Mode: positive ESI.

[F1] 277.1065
117.071(29)
119.085(28) [C9H11+ loss of C6H6O5]
131.085(47) [C10H11+ loss of C5H6O5]
147.080(26) [C10H11O+ loss of C5H6O4]
157.065(22) [C11H9O+ loss of C4H8O4]
159.080(57) [C11H11O+ loss of C4H6O4]
159.117(42) [C12H15+ loss of C3H2O5]
185.096(54) [C13H13O+ loss of C2H4O4]
187.111(61) [C13H15O+ loss of C2H2O4]
203.069(93) [C12H11O3+ loss of C3H6O2]
213.089(53) [C14H13O2+ loss of CH2O2 + H2O]
231.101(100) [C14H15O3+ loss of CH2O2]
234.125(22)
259.097(33) [C15H15O4+ loss of H2O]
-> Likely formula C15H16O5 ([M+H]+, ion C15H17O5+). (p = 0.88). Retention 4.7 min.

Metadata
Organisms in the study include: Homo sapiens, Rattus norvegicus
Instrument: maXis
Preparation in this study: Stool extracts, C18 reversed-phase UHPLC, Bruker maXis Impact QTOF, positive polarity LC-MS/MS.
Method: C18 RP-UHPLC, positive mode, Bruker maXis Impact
Material: stool
Dataset: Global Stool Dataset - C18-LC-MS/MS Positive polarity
Keywords: Stool
